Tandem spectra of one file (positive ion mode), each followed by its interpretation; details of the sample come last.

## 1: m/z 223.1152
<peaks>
223.1153:71 "C13H19OS+ precursor"
205.1047:20 "C13H17S+ (loss of H2O)"
177.0733:61 "C11H13S+ (loss of C2H6O)"
176.0655:11 "C11H12S+•"
172.1247:43 "C13H16+•"
163.0576:100 "C10H11S+ (loss of C3H8O)"
162.0499:6
157.1013:8 "C12H13+ (loss of CH6OS)"
151.0577:17 "C9H11S+ (loss of C4H8O)"
</peaks>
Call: Ion formula C13H19OS+; adduct and structure open. Likely class: Thiophenols. (p = 1.00). Retention time: 485 s.

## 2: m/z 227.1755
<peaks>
227.1759:55 "C12H23N2O2+ precursor"
209.1655:33 "C12H21N2O+ (loss of H2O)"
100.1122:100 "C6H14N+"
83.0857:4 "C6H11+"
</peaks>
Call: Ion formula C12H23N2O2+; adduct and structure open. (p = 1.00). Retention time: 488 s.

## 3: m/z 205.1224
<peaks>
205.1219:100 "C13H17O2+ precursor"
187.1484:19
187.1119:17 "C13H15O+ (loss of H2O)"
177.1272:16 "C12H17O+ (loss of CO)"
177.0728:11
163.1118:23 "C11H15O+ (loss of C2H2O)"
159.1170:29 "C12H15+ (loss of CH2O2)"
147.1170:28 "C11H15+ (loss of C2H2O2)"
145.1014:34 "C11H13+ (loss of C2H4O2)"
135.1167:12 "C10H15+ (loss of C3H2O2)"
131.0857:15 "C10H11+ (loss of C3H6O2)"
119.0857:14 "C9H11+ (loss of C4H6O2)"
107.0853:10 "C8H11+ (loss of C5H6O2)"
105.0699:15 "C8H9+"
</peaks>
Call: Ion formula C13H17O2+; adduct and structure open. (p = 1.00). Retention time: 488 s.

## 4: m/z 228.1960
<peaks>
228.1968:12 "C13H26NO2+ precursor"
193.1588:31 "C13H21O+ (loss of H2O + NH3)"
175.1483:77 "C13H19+ (loss of 2 H2O + NH3)"
147.1169:12 "C11H15+ (loss of C2H11NO2)"
133.1012:24 "C10H13+ (loss of C3H13NO2)"
119.0856:20 "C9H11+"
109.1013:64 "C8H13+"
101.1153:12
100.1121:12 "C6H14N+"
97.1013:28 "C7H13+"
95.0856:100 "C7H11+"
93.0699:13 "C7H9+"
83.0857:38 "C6H11+"
81.0701:44 "C6H9+"
</peaks>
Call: Ion formula C13H26NO2+; adduct and structure open. Likely class: Fatty Acyls. (p = 1.00). Retention time: 490 s.

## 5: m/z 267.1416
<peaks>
267.1388:5 "C15H23O2S+ precursor"
249.1308:77 "C15H21OS+ (loss of H2O)"
220.0917:5
219.1205:21 "C14H19S+ (loss of CH4O2)"
205.1048:51 "C13H17S+ (loss of C2H6O2)"
200.1561:71 "C15H20+•"
193.0683:34 "C11H13OS+ (loss of C4H10O)"
191.0891:28 "C12H15S+ (loss of C3H8O2)"
185.1327:10 "C14H17+ (loss of CH6O2S)"
177.0734:100 "C11H13S+ (loss of C4H10O2)"
176.0656:7
171.1170:14 "C13H15+ (loss of C2H8O2S)"
163.0578:10 "C10H11S+"
162.0500:6
</peaks>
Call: Ion formula C15H23O2S+; adduct and structure open. (p = 0.97). Retention time: 491 s.

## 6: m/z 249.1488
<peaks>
249.1501:16 "C15H21O3+ precursor"
231.1384:19 "C15H19O2+ (loss of H2O)"
205.1048:21
200.1561:42
193.0684:16
189.1275:17 "C13H17O+ (loss of C2H4O2)"
185.1324:10 "C14H17+ (loss of CH2O2 + H2O)"
177.0734:62
173.1538:86
171.1169:16 "C13H15+ (loss of C2H6O3)"
145.1014:24 "C11H13+"
117.0911:65 "C6H13O2+"
115.1119:100 "C7H15O+"
97.1013:19 "C7H13+"
</peaks>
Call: Ion formula C15H21O3+; adduct and structure open. (p = 1.00). Retention time: 493 s.

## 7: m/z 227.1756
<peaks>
227.1760:54 "C12H23N2O2+ precursor"
209.1656:31 "C12H21N2O+ (loss of H2O)"
100.1122:100 "C6H14N+"
</peaks>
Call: Ion formula C12H23N2O2+; adduct and structure open. (p = 1.00). Retention time: 494 s.

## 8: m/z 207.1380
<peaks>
207.1381:22 "C13H19O2+ precursor"
189.1275:100 "C13H17O+ (loss of H2O)"
171.1170:18 "C13H15+ (loss of 2 H2O)"
165.1136:9
161.1328:11 "C12H17+ (loss of CH2O2)"
161.0963:57 "C11H13O+ (loss of C2H6O)"
160.0887:6
149.0963:18 "C10H13O+ (loss of C3H6O)"
147.1169:9 "C11H15+ (loss of C2H4O2)"
147.0807:8 "C10H11O+ (loss of C3H8O)"
143.0857:7 "C11H11+ (loss of C2H8O2)"
133.1012:14 "C10H13+ (loss of C3H6O2)"
119.0857:7 "C9H11+ (loss of C4H8O2)"
107.0855:6 "C8H11+"
</peaks>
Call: Ion C13H19O2+, likely [M+H]+ of C13H18O2; structure open. (p = 0.88). Retention time: 495 s.

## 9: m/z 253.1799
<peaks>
235.1694:72 "C15H23O2+ (loss of H2O)"
217.1588:63 "C15H21O+ (loss of 2 H2O)"
209.1537:46 "C13H21O2+ (loss of C2H4O)"
199.1482:58 "C15H19+ (loss of 3 H2O)"
173.1326:38 "C13H17+ (loss of C2H8O3)"
159.1169:85 "C12H15+ (loss of C3H10O3)"
157.1013:41 "C12H13+ (loss of C3H12O3)"
133.1012:42 "C10H13+"
119.0856:48 "C9H11+"
113.0598:39 "C6H9O2+"
107.0855:88 "C8H11+"
105.0700:41 "C8H9+"
95.0855:45 "C7H11+"
85.0649:100 "C5H9O+"
</peaks>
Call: Ion formula C15H25O3+; adduct and structure open. (p = 1.00). Retention time: 496 s.

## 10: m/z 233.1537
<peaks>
233.1534:60 "C15H21O2+ precursor"
215.1432:33 "C15H19O+ (loss of H2O)"
215.1072:18
197.1326:30 "C15H17+ (loss of 2 H2O)"
191.1432:21 "C13H19O+ (loss of C2H2O)"
175.1119:38 "C12H15O+ (loss of C3H6O)"
175.0755:23 "C11H11O2+ (loss of C4H10)"
173.1324:26 "C13H17+ (loss of C2H4O2)"
173.0962:40 "C12H13O+ (loss of C3H8O)"
159.1171:16 "C12H15+ (loss of C3H6O2)"
157.1015:74 "C12H13+ (loss of C3H8O2)"
145.1012:26 "C11H13+ (loss of C4H8O2)"
109.0649:36 "C7H9O+"
105.0700:100 "C8H9+"
</peaks>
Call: Ion formula C15H21O2+; adduct and structure open. (p = 1.00). Retention time: 497 s.

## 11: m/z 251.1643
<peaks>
251.1618:40 "C15H23O3+ precursor"
234.1580:17
233.1539:51 "C15H21O2+ (loss of H2O)"
215.1434:18 "C15H19O+ (loss of 2 H2O)"
209.0964:18
191.1431:29 "C13H19O+ (loss of C2H4O2)"
175.1120:21 "C12H15O+ (loss of C3H8O2)"
173.1328:26 "C13H17+ (loss of C2H6O3)"
147.1170:17 "C11H15+"
133.1013:28 "C10H13+"
123.0806:16 "C8H11O+"
119.0855:18 "C9H11+"
107.0856:20 "C8H11+"
99.0441:100 "C5H7O2+"
</peaks>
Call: Ion C15H23O3+, likely [M+H]+ of C15H22O3; structure open. (p = 0.87). Retention time: 499 s.

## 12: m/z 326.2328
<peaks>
294.2070:9 "C17H28NO3+ (loss of CH4O)"
276.1961:34 "C17H26NO2+ (loss of CH6O2)"
259.1695:24 "C17H23O2+ (loss of CH9NO2)"
241.1589:15 "C17H21O+ (loss of CH11NO3)"
223.1489:6 "C17H19+"
172.1335:15 "C9H18NO2+"
161.0961:7 "C11H13O+"
158.1178:63 "C8H16NO2+"
140.1071:100 "C8H14NO+"
135.1170:8 "C10H15+"
121.1010:7 "C9H13+"
97.1014:9 "C7H13+"
95.0856:22 "C7H11+"
93.0700:7 "C7H9+"
</peaks>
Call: Ion formula C18H32NO4+; adduct and structure open. (p = 1.00). Retention time: 500 s.

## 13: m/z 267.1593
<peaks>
249.1861:51
249.1499:36
231.1747:28
221.1539:100 "C14H21O2+ (loss of CH2O2)"
203.1794:22
203.1433:37 "C14H19O+ (loss of CH2O2 + H2O)"
200.1559:21
189.1273:20 "C13H17O+ (loss of C2H6O3)"
163.1120:52 "C11H15O+"
147.1171:20 "C11H15+"
133.1012:25 "C10H13+"
125.0962:20 "C8H13O+"
119.0857:20 "C9H11+"
107.0856:35 "C8H11+"
</peaks>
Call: Ion formula C15H23O4+; adduct and structure open. (p = 1.00). Retention time: 500 s.
Candidates, with the chance of each: Dihydroartemisinin, CC1CCC2C(C)C(O)OC3OC4(C)CCC1C32OO4 as [M+H-H2O]+ (30%); CC1=COC2OC3(C)CCC4C(C)CCC1C24OO3 as [M+H]+ (14%); Deoxyartemisinin, CC1CCC2C(C)C(=O)OC3OC4(C)CCC1C32O4 as [M+H]+ (13%); CC1CCC2C(C)C(O)OC3OCC4(C)CC1C32OO4 as [M+H-H2O]+ (8%); none of these (35%)

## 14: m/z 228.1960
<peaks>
228.1964:14 "C13H26NO2+ precursor"
193.1589:32 "C13H21O+ (loss of H2O + NH3)"
175.1483:73 "C13H19+ (loss of 2 H2O + NH3)"
151.1483:12 "C11H19+ (loss of C2H7NO2)"
147.1170:12 "C11H15+ (loss of C2H11NO2)"
133.1013:23 "C10H13+ (loss of C3H13NO2)"
119.0857:20 "C9H11+"
111.0805:12 "C7H11O+"
109.1013:67 "C8H13+"
97.1013:29 "C7H13+"
95.0856:100 "C7H11+"
93.0700:13 "C7H9+"
83.0857:34 "C6H11+"
81.0701:39 "C6H9+"
</peaks>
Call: Ion formula C13H26NO2+; adduct and structure open. (p = 1.00). Retention time: 502 s.

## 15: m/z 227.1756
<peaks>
227.1760:52 "C12H23N2O2+ precursor"
209.1658:30 "C12H21N2O+ (loss of H2O)"
113.0597:6 "C6H9O2+"
100.1122:100 "C6H14N+"
97.1014:5 "C7H13+"
90.9767:4
83.0857:5 "C6H11+"
</peaks>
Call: Ion formula C12H23N2O2+; adduct and structure open. (p = 1.00). Retention time: 502 s.

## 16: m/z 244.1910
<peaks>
212.1647:100 "C12H22NO2+ (loss of CH4O)"
194.1541:10 "C12H20NO+ (loss of CH6O2)"
184.1698:5 "C11H22NO+ (loss of C2H4O2)"
167.1432:15 "C11H19O+ (loss of C2H7NO2)"
166.1592:21 "C11H20N+ (loss of C2H6O3)"
159.1170:6 "C12H15+ (loss of CH11NO3)"
149.1326:28 "C11H17+ (loss of C2H9NO3)"
107.0856:5 "C8H11+"
93.0700:7 "C7H9+"
83.0857:8 "C6H11+"
81.0701:6 "C6H9+"
</peaks>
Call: Ion formula C13H26NO3+; adduct and structure open. Likely class: Fatty Acyls. (p = 1.00). Retention time: 502 s.

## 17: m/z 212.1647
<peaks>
212.1647:100 "C12H22NO2+ precursor"
194.1539:14 "C12H20NO+ (loss of H2O)"
184.1699:13 "C11H22NO+ (loss of CO)"
167.1431:20 "C11H19O+ (loss of CH3NO)"
166.1593:82 "C11H20N+ (loss of CH2O2)"
149.1327:58 "C11H17+ (loss of CH5NO2)"
121.1013:14 "C9H13+ (loss of C3H9NO2)"
111.0806:11 "C7H11O+"
107.0857:21 "C8H11+"
97.0649:12 "C6H9O+"
95.0857:12 "C7H11+"
93.0700:26 "C7H9+"
83.0857:31 "C6H11+"
81.0702:23 "C6H9+"
</peaks>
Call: Ion formula C12H22NO2+; adduct and structure open. (p = 1.00). Retention time: 503 s.

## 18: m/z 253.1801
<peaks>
253.1802:24 "C15H25O3+ precursor"
235.1694:40 "C15H23O2+ (loss of H2O)"
221.1539:23 "C14H21O2+ (loss of CH4O)"
181.1225:81 "C11H17O2+ (loss of C4H8O)"
161.1328:39 "C12H17+ (loss of C3H8O3)"
159.1171:35 "C12H15+ (loss of C3H10O3)"
149.0963:100 "C10H13O+"
147.1172:24 "C11H15+"
133.1013:29 "C10H13+"
121.1012:51 "C9H13+"
119.0857:34 "C9H11+"
109.1014:24 "C8H13+"
107.0857:70 "C8H11+"
95.0855:28 "C7H11+"
</peaks>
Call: Ion C15H25O3+, likely [M+H]+ of C15H24O3; structure open. (p = 0.88). Retention time: 507 s.

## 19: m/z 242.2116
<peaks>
242.2117:56 "C14H28NO2+ precursor"
224.2011:100 "C14H26NO+ (loss of H2O)"
196.2061:11 "C13H26N+ (loss of CH2O2)"
168.1384:6 "C10H18NO+ (loss of C4H10O)"
130.1592:11 "C8H20N+"
128.1434:9 "C8H18N+"
113.0598:11 "C6H9O2+"
95.0493:4 "C6H7O+"
</peaks>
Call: Ion C14H28NO2+, likely [M+H]+ of C14H27NO2; structure open. (p = 0.99). Retention time: 507 s.

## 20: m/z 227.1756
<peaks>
227.1759:54 "C12H23N2O2+ precursor"
209.1659:31 "C12H21N2O+ (loss of H2O)"
100.1122:100 "C6H14N+"
90.9768:4
83.0858:5 "C6H11+"
</peaks>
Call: Ion formula C12H23N2O2+; adduct and structure open. (p = 1.00). Retention time: 508 s.

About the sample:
Source given for the study: environmental samples
Acquired on: Q Exactive
Study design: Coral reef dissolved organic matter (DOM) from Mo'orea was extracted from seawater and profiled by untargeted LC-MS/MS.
Material: seawater DOM (PPL extract)
Method: Q Exactive LC-MS/MS, PPL extract
Setting: coral reef, Mo'orea
Project: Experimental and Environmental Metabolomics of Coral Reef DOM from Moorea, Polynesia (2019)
